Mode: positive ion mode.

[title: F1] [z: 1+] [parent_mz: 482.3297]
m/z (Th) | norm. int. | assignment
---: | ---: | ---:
67.0542 | 6 | C5H7+
75.0263 | 100 | C3H7S+
77.0221 | 5 | 
79.0541 | 4 | C6H7+
81.0697 | 7 | C6H9+
92.0527 | 16 | C3H10NS+
93.0697 | 7 | C7H9+
95.0854 | 8 | C7H11+
98.0601 | 4 | C5H8NO+
105.0697 | 7 | C8H9+
107.0854 | 5 | C8H11+
108.0476 | 4 | C3H10NOS+
109.1011 | 6 | C8H13+
119.0854 | 7 | C9H11+
121.1016 | 4 | C9H13+
131.0858 | 5 | C10H11+
133.1009 | 7 | C10H13+
145.1012 | 6 | C11H13+
147.1166 | 6 | C11H15+
157.1012 | 6 | C12H13+
159.1166 | 9 | C12H15+
169.1006 | 4 | C13H13+
171.1165 | 5 | C13H15+
174.0947 | 6 | C8H16NOS+
199.1480 | 6 | C15H19+
201.1638 | 4 | 
209.1321 | 7 | C16H17+
213.1636 | 5 | C16H21+
225.1635 | 5 | C17H21+
227.1434 | 4 | C16H19O+
227.1792 | 5 | C17H23+
319.2412 | 7 | C24H31+ (C3H17NO4S lost)
337.2512 | 18 | C24H33O+ (C3H15NO3S lost)
428.2977 | 57 | C27H42NOS+ (3 H2O lost)
446.3067 | 18 | 
464.3164 | 7 | 
END
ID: Likely formula C27H47NO4S ([M+H]+, ion C27H48NO4S+). Likely class: Steroids and steroid derivatives. Observed at 392 s.
Candidates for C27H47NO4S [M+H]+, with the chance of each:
  CSCCNC(=O)CCC(C)C1CCC2C3C(O)CC4CC(O)CCC4(C)C3CC(O)C12C, p=45%
  CSCCNC(=O)CCC(C)C1CCC2C3C(O)C(O)C4CC(O)CCC4(C)C3CCC12C, p=14%
  CSCCNC(=O)CCC(C)C1C(O)CC2C3C(O)CC4CC(O)CCC4(C)C3CCC21C (in silico), p=3%
  other, p=38%

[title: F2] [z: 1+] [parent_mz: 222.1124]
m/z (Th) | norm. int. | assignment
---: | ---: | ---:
58.0653 | 66 | C3H8N+ (C9H8O3 lost)
59.0731 | 12 | 
91.0490 | 5 | 
91.0629 | 5 | 
101.9477 | 3 | 
103.0989 | 3 | 
107.0491 | 10 | C7H7O+ (C5H9NO2 lost)
111.9683 | 12 | 
118.0413 | 18 | C8H6O+•
119.0492 | 58 | C8H7O+ (C4H9NO2 lost)
129.9789 | 4 | 
135.0441 | 40 | C8H7O2+ (C4H9NO lost)
139.9632 | 4 | 
157.9739 | 7 | 
163.0389 | 23 | C9H7O3+ (C3H9N lost)
171.9449 | 3 | 
178.1229 | 41 | C11H16NO+ (CO2 lost)
222.1123 | 100 | C12H16NO3+ precursor
END
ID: Ion formula C12H16NO3+; adduct and structure open. Observed at 392 s.

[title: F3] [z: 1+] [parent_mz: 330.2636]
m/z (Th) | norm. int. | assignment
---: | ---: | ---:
55.0545 | 59 | C4H7+
67.0542 | 46 | C5H7+
69.0335 | 10 | C4H5O+
69.0699 | 18 | C5H9+
71.0855 | 41 | C5H11+
73.0284 | 11 | C3H5O2+
79.0541 | 24 | C6H7+
81.0699 | 49 | C6H9+
83.0491 | 12 | C5H7O+
83.0853 | 45 | C6H11+
91.0542 | 16 | C7H7+
91.0660 | 9 | 
93.0697 | 29 | C7H9+
95.0492 | 10 | C6H7O+
95.0855 | 19 | C7H11+
97.1011 | 64 | C7H13+
99.0804 | 37 | C6H11O+
105.0697 | 15 | C8H9+
107.0857 | 28 | C8H11+
109.1012 | 24 | C8H13+
119.0858 | 15 | C9H11+
123.1162 | 9 | C9H15+
125.0961 | 66 | C8H13O+
133.1014 | 10 | C10H13+ (C8H23NO4 lost)
147.1168 | 8 | C11H15+ (C7H21NO4 lost)
151.1115 | 24 | C10H15O+ (C8H21NO3 lost)
161.1323 | 10 | C12H17+ (C6H19NO4 lost)
173.1171 | 18 | C9H17O3+ (C9H19NO lost)
179.1430 | 9 | C12H19O+ (C6H17NO3 lost)
189.1121 | 100 | C9H17O4+ (C9H19N lost)
244.8882 | 8 | 
259.2065 | 10 | 
277.2159 | 82 | C18H29O2+ (2 H2O + NH3 lost)
284.8842 | 14 | 
295.2277 | 30 | 
330.2656 | 13 | C18H36NO4+ precursor
END
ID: Ion formula C18H36NO4+; adduct and structure open. Likely class: Fatty Acyls. Observed at 392 s.

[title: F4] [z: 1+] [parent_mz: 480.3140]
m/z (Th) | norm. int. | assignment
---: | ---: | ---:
67.0543 | 5 | C5H7+
75.0262 | 100 | C3H7S+
81.0697 | 8 | C6H9+
91.0540 | 4 | C7H7+
92.0529 | 16 | C3H10NS+
93.0701 | 6 | C7H9+
95.0853 | 8 | C7H11+
105.0696 | 7 | C8H9+
107.0858 | 4 | C8H11+
109.1013 | 6 | C8H13+
119.0856 | 7 | C9H11+
131.0850 | 5 | C10H11+
143.0854 | 6 | C11H11+
145.1010 | 10 | C11H13+
147.1171 | 5 | C11H15+
157.1010 | 7 | C12H13+
159.1167 | 6 | C12H15+
169.1005 | 5 | C13H13+
174.0944 | 4 | 
183.1171 | 5 | C14H15+
185.1325 | 8 | C14H17+
197.1324 | 7 | C15H17+
199.1480 | 8 | C15H19+
209.1321 | 12 | C16H17+
213.1635 | 7 | C16H21+
227.1420 | 4 | C16H19O+
243.1383 | 8 | C16H19O2+
307.2423 | 8 | 
317.2267 | 8 | C24H29+ (C3H17NO4S lost)
335.2365 | 20 | C24H31O+ (C3H15NO3S lost)
335.2717 | 4 | 
353.2467 | 14 | C24H33O2+ (C3H13NO2S lost)
426.2822 | 17 | 
444.2926 | 15 | C27H42NO2S+ (2 H2O lost)
462.3031 | 33 | C27H44NO3S+ (H2O lost)
480.3136 | 60 | C27H46NO4S+ precursor
END
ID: Level 3: related to the [M+H]+ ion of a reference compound, CSCCNC1CCC2(C)C(C1)CC(O)C1C2CC(O)C2(C)C(C(C)CCC(=O)O)CCC12, with -H2 (-2.0157 Da). That gives C27H45NO4S ([M+H]+). Reads as two fewer hydrogens (one more ring or double bond). The scaffold is a hypothesis. Observed at 393 s.

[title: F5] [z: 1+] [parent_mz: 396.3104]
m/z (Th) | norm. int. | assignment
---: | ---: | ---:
55.0545 | 6 | C4H7+
57.0336 | 4 | 
57.0703 | 2 | 
60.0809 | 12 | C3H10N+
67.0542 | 4 | 
69.0699 | 6 | C5H9+
79.0542 | 2 | 
81.0698 | 5 | C6H9+
83.0854 | 3 | 
85.0283 | 100 | C4H5O2+
91.0629 | 2 | 
95.0856 | 4 | 
109.1010 | 3 | 
144.1024 | 3 | 
217.1956 | 2 | 
396.3103 | 59 | C23H42NO4+ precursor
END
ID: Ion formula C23H42NO4+; adduct and structure open. Likely class: Fatty Acyls. Observed at 393 s.

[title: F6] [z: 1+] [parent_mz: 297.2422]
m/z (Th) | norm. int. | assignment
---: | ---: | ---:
55.0545 | 24 | C4H7+
67.0543 | 85 | C5H7+
69.0699 | 36 | C5H9+
71.0491 | 16 | C4H7O+
79.0542 | 24 | C6H7+
81.0698 | 100 | C6H9+
83.0855 | 15 | C6H11+
84.0808 | 7 | 
85.0647 | 14 | C5H9O+
93.0697 | 30 | C7H9+
95.0855 | 98 | C7H11+
97.0647 | 8 | C6H9O+
97.1012 | 13 | C7H13+
99.0803 | 6 | C6H11O+ (C12H22O2 lost)
105.0697 | 10 | C8H9+ (C10H24O3 lost)
107.0855 | 21 | C8H11+ (C10H22O3 lost)
109.1012 | 48 | C8H13+ (C10H20O3 lost)
119.0855 | 10 | C9H11+ (C9H22O3 lost)
121.1011 | 23 | C9H13+ (C9H20O3 lost)
123.1167 | 17 | C9H15+ (C9H18O3 lost)
126.0549 | 8 | 
131.0855 | 8 | C10H11+ (C8H22O3 lost)
133.0649 | 6 | C9H9O+ (C9H24O2 lost)
133.1014 | 9 | C10H13+ (C8H20O3 lost)
135.1168 | 18 | C10H15+ (C8H18O3 lost)
137.1325 | 12 | C10H17+ (C8H16O3 lost)
145.1012 | 6 | C11H13+ (C7H20O3 lost)
147.1168 | 7 | C11H15+ (C7H18O3 lost)
149.1323 | 6 | C11H17+ (C7H16O3 lost)
151.1475 | 5 | C11H19+ (C7H14O3 lost)
161.1328 | 11 | C12H17+ (C6H16O3 lost)
165.1273 | 6 | C11H17O+ (C7H16O2 lost)
243.2108 | 9 | C18H27+ (3 H2O lost)
261.2207 | 24 | C18H29O+ (2 H2O lost)
279.2315 | 81 | C18H31O2+ (H2O lost)
297.2422 | 23 | C18H33O3+ precursor
END
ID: Ion formula C18H33O3+; adduct and structure open. Observed at 394 s.

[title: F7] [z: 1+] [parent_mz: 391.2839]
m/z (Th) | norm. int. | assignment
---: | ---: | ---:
55.0546 | 8 | 
67.0541 | 12 | 
79.0542 | 18 | C6H7+
81.0698 | 25 | C6H9+
91.0651 | 7 | 
93.0699 | 17 | C7H9+
95.0855 | 20 | C7H11+
105.0701 | 13 | C8H9+
107.0855 | 27 | C8H11+
109.1014 | 12 | C8H13+
119.0854 | 18 | C9H11+
121.1012 | 16 | C9H13+
131.0861 | 9 | C10H11+
133.1013 | 14 | C10H13+
143.0857 | 9 | C11H11+
145.1010 | 64 | C11H13+
147.1166 | 11 | C11H15+
149.0232 | 15 | 
149.1331 | 14 | C11H17+
157.1007 | 15 | C12H13+
159.1169 | 23 | C12H15+
161.1322 | 11 | C12H17+
173.1336 | 7 | 
185.1325 | 9 | C14H17+
199.1478 | 25 | C15H19+ (C9H20O4 lost)
201.1632 | 18 | C15H21+ (C9H18O4 lost)
209.1306 | 9 | 
213.1635 | 12 | C16H21+ (C8H18O4 lost)
215.1798 | 13 | C16H23+ (C8H16O4 lost)
227.1782 | 9 | 
245.1543 | 7 | C16H21O2+ (C8H18O2 lost)
309.2580 | 100 | C23H33+ (CH6O4 lost)
319.2426 | 14 | C24H31+ (H8O4 lost)
337.2519 | 21 | C24H33O+ (3 H2O lost)
355.2634 | 68 | C24H35O2+ (2 H2O lost)
373.2727 | 45 | C24H37O3+ (H2O lost)
END
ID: C24H38O4, seen as [M+H]+. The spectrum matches 12-Ketolithocholic acid, CC(CCC(=O)O)C1CCC2C3CCC4CC(O)CCC4(C)C3CC(=O)C12C (MSI level 2). Compound class: Lipids and lipid-like molecules / Steroids and steroid derivatives. Observed at 394 s.

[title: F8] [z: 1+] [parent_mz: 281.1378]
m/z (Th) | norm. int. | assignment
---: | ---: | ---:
53.0388 | 1 | 
55.0181 | 3 | 
55.0545 | 8 | C4H7+
56.0496 | 1 | 
57.0337 | 23 | C3H5O+
59.0491 | 1 | 
61.0285 | 16 | C2H5O2+
65.0386 | 1 | 
67.0543 | 3 | 
69.0335 | 56 | C4H5O+
69.0698 | 2 | 
71.0491 | 4 | 
73.0283 | 4 | 
79.0542 | 4 | C6H7+
81.0334 | 7 | C5H5O+
81.0698 | 3 | 
83.0490 | 19 | C5H7O+ (C10H14O4 lost)
83.0853 | 2 | 
85.0284 | 20 | C4H5O2+ (C11H16O3 lost)
87.0440 | 3 | 
91.0390 | 11 | C3H7O3+ (C12H14O2 lost)
91.0620 | 3 | 
95.0854 | 3 | 
99.0439 | 4 | C5H7O2+ (C10H14O3 lost)
103.0384 | 1 | 
105.0698 | 6 | C8H9+ (C7H12O5 lost)
107.0855 | 91 | C8H11+ (C7H10O5 lost)
109.0646 | 5 | C7H9O+ (C8H12O4 lost)
111.0440 | 11 | C6H7O2+ (C9H14O3 lost)
119.0606 | 2 | 
119.0856 | 9 | C9H11+ (C6H10O5 lost)
129.0547 | 14 | C6H9O3+ (C9H12O2 lost)
135.0804 | 100 | C9H11O+ (C6H10O4 lost)
147.0650 | 10 | C6H11O4+ (C9H10O lost)
182.8367 | 1 | 
281.1372 | 2 | C15H21O5+ precursor
END
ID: Ion formula C15H21O5+; adduct and structure open. Observed at 395 s.
Candidates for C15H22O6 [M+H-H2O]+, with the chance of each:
  Cc1ccc(C2OC(CO)C(O)C(C(O)CO)O2)cc1C, p=27%
  Cc1ccc(C2OCC(O)C(C(O)C(O)CO)O2)cc1C, p=9%
  Cc1ccc(C2OCC(O)C(C(O)C(O)CO)O2)c(C)c1, p=7%
  other, p=57%

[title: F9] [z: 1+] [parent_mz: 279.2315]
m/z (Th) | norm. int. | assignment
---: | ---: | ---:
55.0544 | 20 | C4H7+
67.0543 | 82 | C5H7+
69.0699 | 22 | C5H9+
71.0491 | 6 | C4H7O+
79.0543 | 21 | C6H7+
81.0698 | 100 | C6H9+ (C12H22O2 lost)
83.0491 | 5 | C5H7O+ (C13H24O lost)
83.0855 | 15 | C6H11+ (C12H20O2 lost)
85.0645 | 4 | C5H9O+ (C13H22O lost)
93.0698 | 24 | C7H9+ (C11H22O2 lost)
95.0855 | 82 | C7H11+ (C11H20O2 lost)
97.0648 | 4 | C6H9O+ (C12H22O lost)
97.1011 | 7 | C7H13+ (C11H18O2 lost)
99.0804 | 4 | C6H11O+ (C12H20O lost)
105.0700 | 5 | C8H9+ (C10H22O2 lost)
107.0855 | 15 | C8H11+ (C10H20O2 lost)
109.1012 | 30 | C8H13+ (C10H18O2 lost)
111.0807 | 5 | C7H11O+ (C11H20O lost)
119.0856 | 8 | C9H11+ (C9H20O2 lost)
121.1012 | 16 | C9H13+ (C9H18O2 lost)
123.1168 | 15 | C9H15+ (C9H16O2 lost)
131.0852 | 8 | C10H11+ (C8H20O2 lost)
133.1011 | 8 | C10H13+ (C8H18O2 lost)
135.1167 | 13 | C10H15+ (C8H16O2 lost)
137.1323 | 8 | C10H17+ (C8H14O2 lost)
145.1009 | 6 | C11H13+ (C7H18O2 lost)
147.1168 | 6 | C11H15+ (C7H16O2 lost)
149.0232 | 8 | 
149.1323 | 6 | C11H17+ (C7H14O2 lost)
151.1482 | 5 | C11H19+ (C7H12O2 lost)
161.1326 | 8 | C12H17+ (C6H14O2 lost)
179.1422 | 5 | C12H19O+ (C6H12O lost)
219.0564 | 8 | 
243.2105 | 8 | C18H27+ (2 H2O lost)
261.2215 | 24 | C18H29O+ (H2O lost)
279.2316 | 71 | C18H31O2+ precursor
END
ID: Ion formula C18H31O2+; adduct and structure open. Likely class: Fatty Acyls. Observed at 396 s.

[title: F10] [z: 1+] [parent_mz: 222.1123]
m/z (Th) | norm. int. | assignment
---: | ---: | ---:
58.0653 | 54 | C3H8N+ (C9H8O3 lost)
59.0731 | 10 | 
60.0809 | 3 | C3H10N+ (C9H6O3 lost)
91.0644 | 8 | 
107.0490 | 13 | C7H7O+ (C5H9NO2 lost)
111.9681 | 7 | 
118.0413 | 20 | C8H6O+•
118.9499 | 3 | 
119.0490 | 54 | C8H7O+ (C4H9NO2 lost)
129.9789 | 8 | 
135.0441 | 42 | C8H7O2+ (C4H9NO lost)
157.9735 | 5 | 
163.0388 | 20 | C9H7O3+ (C3H9N lost)
178.1226 | 31 | C11H16NO+ (CO2 lost)
222.1120 | 100 | C12H16NO3+ precursor
END
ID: Ion formula C12H16NO3+; adduct and structure open. Observed at 397 s.

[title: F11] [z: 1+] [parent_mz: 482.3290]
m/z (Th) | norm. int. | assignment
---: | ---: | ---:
67.0542 | 7 | C5H7+
75.0262 | 100 | C3H7S+
81.0698 | 8 | C6H9+
91.0541 | 5 | C7H7+
92.0528 | 21 | C3H10NS+
93.0697 | 7 | C7H9+
95.0853 | 10 | C7H11+
98.0598 | 7 | C5H8NO+
105.0698 | 7 | C8H9+
107.0852 | 9 | C8H11+
108.0475 | 7 | C3H10NOS+
109.1009 | 6 | C8H13+
119.0857 | 6 | C9H11+
121.1008 | 8 | C9H13+
131.0855 | 6 | C10H11+
133.1012 | 6 | C10H13+
145.1017 | 6 | C11H13+
147.1169 | 8 | C11H15+
157.1014 | 9 | C12H13+
159.1172 | 7 | C12H15+
161.1323 | 6 | C12H17+
174.0941 | 6 | C8H16NOS+
185.1327 | 7 | C14H17+
199.1478 | 10 | C15H19+
209.1328 | 15 | C16H17+
211.1479 | 6 | C16H19+
213.1640 | 10 | C16H21+
225.1640 | 5 | C17H21+
227.1421 | 5 | C16H19O+
227.1790 | 6 | C17H23+
337.2512 | 12 | C24H33O+ (C3H15NO3S lost)
382.3117 | 7 | 
400.3193 | 6 | C26H42NO2+ (CH6O2S lost)
428.2973 | 64 | C27H42NOS+ (3 H2O lost)
446.3067 | 30 | 
464.3176 | 8 | C27H46NO3S+ (H2O lost)
END
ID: Likely formula C27H47NO4S ([M+H]+, ion C27H48NO4S+). Likely class: Steroids and steroid derivatives. Observed at 397 s.
Candidates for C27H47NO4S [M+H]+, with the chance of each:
  CSCCNC(=O)CCC(C)C1CCC2C3C(O)CC4CC(O)CCC4(C)C3CC(O)C12C, p=45%
  CSCCNC(=O)CCC(C)C1CCC2C3C(O)C(O)C4CC(O)CCC4(C)C3CCC12C, p=14%
  CSCCNC(=O)CCC(C)C1C(O)CC2C3C(O)CC4CC(O)CCC4(C)C3CCC21C (in silico), p=3%
  other, p=38%

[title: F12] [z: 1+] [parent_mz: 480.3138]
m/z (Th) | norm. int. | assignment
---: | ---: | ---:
55.0544 | 5 | C4H7+
67.0540 | 6 | C5H7+
75.0263 | 100 | C3H7S+
81.0696 | 12 | C6H9+
82.8744 | 4 | 
84.0807 | 30 | C5H10N+
85.0648 | 5 | C5H9O+
92.0527 | 16 | C3H10NS+
95.0854 | 9 | C7H11+
98.0603 | 6 | C5H8NO+
107.0861 | 8 | C8H11+
108.0477 | 7 | C3H10NOS+
119.0854 | 9 | C9H11+
131.0848 | 8 | C10H11+
143.0857 | 9 | C11H11+
145.9898 | 5 | C4H4NO3S+
159.1163 | 12 | C12H15+
183.1168 | 6 | C14H15+
209.1322 | 6 | C16H17+
243.1389 | 6 | 
272.8780 | 5 | 
335.2357 | 16 | C24H31O+ (C3H15NO3S lost)
353.2434 | 6 | 
426.2828 | 16 | C27H40NOS+ (3 H2O lost)
444.2912 | 20 | C27H42NO2S+ (2 H2O lost)
462.3029 | 27 | C27H44NO3S+ (H2O lost)
463.3027 | 7 | 
480.3152 | 41 | C27H46NO4S+ precursor
END
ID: Ion formula C27H46NO4S+; adduct and structure open. Likely class: Steroids and steroid derivatives. Observed at 397 s.

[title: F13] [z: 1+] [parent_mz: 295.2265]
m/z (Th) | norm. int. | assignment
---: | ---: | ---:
55.0180 | 11 | C3H3O+
55.0545 | 39 | C4H7+
57.0337 | 10 | C3H5O+
67.0542 | 100 | C5H7+
69.0699 | 36 | C5H9+
71.0854 | 21 | C5H11+
79.0541 | 53 | C6H7+
81.0698 | 89 | C6H9+
83.0491 | 18 | C5H7O+
83.0855 | 29 | C6H11+
91.0595 | 9 | 
91.0657 | 14 | 
93.0698 | 56 | C7H9+
95.0490 | 14 | C6H7O+
95.0854 | 54 | C7H11+
97.0647 | 11 | C6H9O+ (C12H22O2 lost)
97.1010 | 19 | C7H13+ (C11H18O3 lost)
99.0802 | 16 | C6H11O+ (C12H20O2 lost)
105.0698 | 23 | C8H9+ (C10H22O3 lost)
107.0855 | 30 | C8H11+ (C10H20O3 lost)
109.0645 | 9 | C7H9O+ (C11H22O2 lost)
109.1010 | 30 | C8H13+ (C10H18O3 lost)
119.0853 | 19 | C9H11+ (C9H20O3 lost)
121.1013 | 29 | C9H13+ (C9H18O3 lost)
125.0962 | 10 | C8H13O+ (C10H18O2 lost)
133.0650 | 30 | C9H9O+ (C9H22O2 lost)
133.1013 | 20 | C10H13+ (C8H18O3 lost)
135.1169 | 24 | C10H15+ (C8H16O3 lost)
137.0599 | 11 | C8H9O2+ (C10H22O lost)
139.1115 | 13 | C9H15O+ (C9H16O2 lost)
147.1168 | 15 | C11H15+ (C7H16O3 lost)
149.1326 | 14 | C11H17+ (C7H14O3 lost)
151.1116 | 18 | C10H15O+ (C8H16O2 lost)
259.2049 | 15 | C18H27O+ (2 H2O lost)
277.2157 | 60 | C18H29O2+ (H2O lost)
295.2261 | 39 | C18H31O3+ precursor
END
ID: Ion formula C18H31O3+; adduct and structure open. Observed at 398 s.

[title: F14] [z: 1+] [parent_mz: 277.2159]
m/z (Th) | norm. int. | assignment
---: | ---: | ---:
55.0179 | 5 | C3H3O+
55.0544 | 12 | C4H7+
67.0543 | 31 | C5H7+
69.0699 | 14 | C5H9+
71.0855 | 4 | C5H11+
79.0541 | 30 | C6H7+ (C12H22O2 lost)
81.0698 | 35 | C6H9+ (C12H20O2 lost)
83.0855 | 6 | C6H11+ (C12H18O2 lost)
91.0635 | 7 | 
93.0699 | 45 | C7H9+ (C11H20O2 lost)
95.0488 | 9 | C6H7O+ (C12H22O lost)
95.0855 | 22 | C7H11+ (C11H18O2 lost)
99.0803 | 5 | C6H11O+ (C12H18O lost)
105.0697 | 8 | C8H9+ (C10H20O2 lost)
107.0854 | 25 | C8H11+ (C10H18O2 lost)
109.0647 | 5 | C7H9O+ (C11H20O lost)
109.1011 | 10 | C8H13+ (C10H16O2 lost)
117.0696 | 4 | C9H9+ (C9H20O2 lost)
119.0855 | 10 | C9H11+ (C9H18O2 lost)
121.1011 | 28 | C9H13+ (C9H16O2 lost)
129.0702 | 3 | C10H9+ (C8H20O2 lost)
133.1010 | 7 | C10H13+ (C8H16O2 lost)
135.1168 | 19 | C10H15+ (C8H14O2 lost)
137.0596 | 16 | C8H9O2+ (C10H20 lost)
147.1170 | 6 | C11H15+ (C7H14O2 lost)
149.1323 | 10 | C11H17+ (C7H12O2 lost)
151.1123 | 3 | C10H15O+ (C8H14O lost)
159.1158 | 4 | C12H15+ (C6H14O2 lost)
161.1316 | 7 | C12H17+ (C6H12O2 lost)
163.1116 | 4 | C11H15O+ (C7H14O lost)
179.1415 | 3 | 
203.0350 | 3 | 
217.0512 | 3 | 
241.1951 | 6 | C18H25+ (2 H2O lost)
259.2056 | 12 | C18H27O+ (H2O lost)
277.2159 | 100 | C18H29O2+ precursor
END
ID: Ion formula C18H29O2+; adduct and structure open. Observed at 398 s.

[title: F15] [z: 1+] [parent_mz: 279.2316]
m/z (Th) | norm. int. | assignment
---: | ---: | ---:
55.0544 | 19 | C4H7+
67.0542 | 87 | C5H7+
69.0698 | 20 | C5H9+
79.0541 | 23 | C6H7+
81.0698 | 100 | C6H9+ (C12H22O2 lost)
83.0490 | 5 | C5H7O+ (C13H24O lost)
83.0855 | 13 | C6H11+ (C12H20O2 lost)
85.0647 | 5 | C5H9O+ (C13H22O lost)
93.0698 | 27 | C7H9+ (C11H22O2 lost)
95.0854 | 93 | C7H11+ (C11H20O2 lost)
97.0647 | 7 | C6H9O+ (C12H22O lost)
97.1011 | 7 | C7H13+ (C11H18O2 lost)
99.0803 | 5 | C6H11O+ (C12H20O lost)
105.0697 | 10 | C8H9+ (C10H22O2 lost)
107.0855 | 19 | C8H11+ (C10H20O2 lost)
109.1011 | 40 | C8H13+ (C10H18O2 lost)
111.0803 | 5 | C7H11O+ (C11H20O lost)
119.0858 | 10 | C9H11+ (C9H20O2 lost)
121.1011 | 24 | C9H13+ (C9H18O2 lost)
123.1167 | 18 | C9H15+ (C9H16O2 lost)
131.0856 | 7 | C10H11+ (C8H20O2 lost)
133.1010 | 9 | C10H13+ (C8H18O2 lost)
135.1168 | 15 | C10H15+ (C8H16O2 lost)
137.1326 | 10 | C10H17+ (C8H14O2 lost)
145.1010 | 9 | C11H13+ (C7H18O2 lost)
147.1168 | 11 | C11H15+ (C7H16O2 lost)
149.0235 | 8 | 
149.1320 | 5 | C11H17+ (C7H14O2 lost)
161.1316 | 10 | C12H17+ (C6H14O2 lost)
163.1484 | 4 | C12H19+ (C6H12O2 lost)
165.1267 | 5 | C11H17O+ (C7H14O lost)
173.1323 | 5 | 
219.0570 | 10 | 
243.2102 | 7 | C18H27+ (2 H2O lost)
261.2206 | 21 | C18H29O+ (H2O lost)
279.2315 | 76 | C18H31O2+ precursor
END
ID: Ion formula C18H31O2+; adduct and structure open. Likely class: Fatty Acyls. Observed at 399 s.

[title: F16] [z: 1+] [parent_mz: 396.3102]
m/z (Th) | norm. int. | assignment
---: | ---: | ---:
55.0543 | 6 | C4H7+
57.0336 | 6 | C3H5O+
57.0700 | 3 | 
60.0808 | 7 | C3H10N+
67.0542 | 5 | C5H7+
69.0698 | 8 | C5H9+
81.0699 | 7 | C6H9+
83.0854 | 5 | C6H11+
85.0283 | 71 | C4H5O2+
93.0701 | 3 | 
95.0854 | 6 | C7H11+
96.0443 | 78 | C5H6NO+
97.1011 | 2 | 
102.0913 | 3 | 
109.1010 | 4 | C8H13+
119.0857 | 3 | 
144.1015 | 3 | C7H14NO2+
279.7117 | 3 | 
396.3099 | 100 | C23H42NO4+ precursor
END
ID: Ion formula C23H42NO4+; adduct and structure open. Likely class: Fatty Acyls. Observed at 399 s.

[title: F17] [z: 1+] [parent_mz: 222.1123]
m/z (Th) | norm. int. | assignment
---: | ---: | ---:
55.9886 | 2 | 
58.0653 | 63 | C3H8N+ (C9H8O3 lost)
59.0731 | 7 | 
60.0809 | 4 | C3H10N+ (C9H6O3 lost)
90.0463 | 3 | 
94.1247 | 3 | 
107.0491 | 14 | C7H7O+ (C5H9NO2 lost)
111.9682 | 7 | 
118.0413 | 17 | C8H6O+•
119.0491 | 54 | C8H7O+ (C4H9NO2 lost)
129.9785 | 5 | 
135.0440 | 40 | C8H7O2+ (C4H9NO lost)
139.9631 | 4 | 
157.9733 | 4 | 
163.0387 | 17 | C9H7O3+ (C3H9N lost)
178.1225 | 37 | C11H16NO+ (CO2 lost)
222.1122 | 100 | C12H16NO3+ precursor
END
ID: Ion formula C12H16NO3+; adduct and structure open. Observed at 400 s.

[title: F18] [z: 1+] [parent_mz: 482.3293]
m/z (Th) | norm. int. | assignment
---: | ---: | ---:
75.0262 | 100 | C3H7S+
79.0542 | 10 | C6H7+
81.0699 | 12 | C6H9+
91.0538 | 6 | C7H7+
92.0527 | 19 | C3H10NS+
93.0698 | 9 | C7H9+
95.0855 | 7 | C7H11+
105.0696 | 14 | C8H9+
107.0854 | 9 | C8H11+
109.1014 | 6 | C8H13+
119.0854 | 6 | C9H11+
121.1009 | 5 | C9H13+
131.0862 | 7 | C10H11+
133.1013 | 9 | C10H13+
135.1166 | 6 | C10H15+
143.0852 | 6 | C11H11+
145.1011 | 9 | C11H13+
147.1169 | 7 | C11H15+
157.1020 | 8 | C12H13+
159.1166 | 11 | C12H15+
173.1324 | 8 | C13H17+
174.0945 | 5 | C8H16NOS+
189.7922 | 4 | 
199.1477 | 6 | C15H19+
209.1326 | 10 | C16H17+
213.1641 | 9 | C16H21+
239.1792 | 4 | C18H23+
257.0285 | 4 | 
319.2408 | 8 | C24H31+ (C3H17NO4S lost)
337.2518 | 18 | C24H33O+ (C3H15NO3S lost)
363.9464 | 5 | 
428.2986 | 63 | C27H42NOS+ (3 H2O lost)
429.2980 | 9 | 
438.3904 | 5 | 
446.3065 | 21 | 
464.3188 | 7 | C27H46NO3S+ (H2O lost)
END
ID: Likely formula C27H47NO4S ([M+H]+, ion C27H48NO4S+). Likely class: Steroids and steroid derivatives. Observed at 401 s.
Candidates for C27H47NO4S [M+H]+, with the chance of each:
  CSCCNC(=O)CCC(C)C1CCC2C3C(O)CC4CC(O)CCC4(C)C3CC(O)C12C, p=45%
  CSCCNC(=O)CCC(C)C1CCC2C3C(O)C(O)C4CC(O)CCC4(C)C3CCC12C, p=14%
  CSCCNC(=O)CCC(C)C1C(O)CC2C3C(O)CC4CC(O)CCC4(C)C3CCC21C (in silico), p=3%
  other, p=38%

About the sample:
Species: Mus musculus
Acquired on: Q Exactive
Sample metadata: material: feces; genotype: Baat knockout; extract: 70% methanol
Data set: BAAT knockout mouse metabolome
Accession: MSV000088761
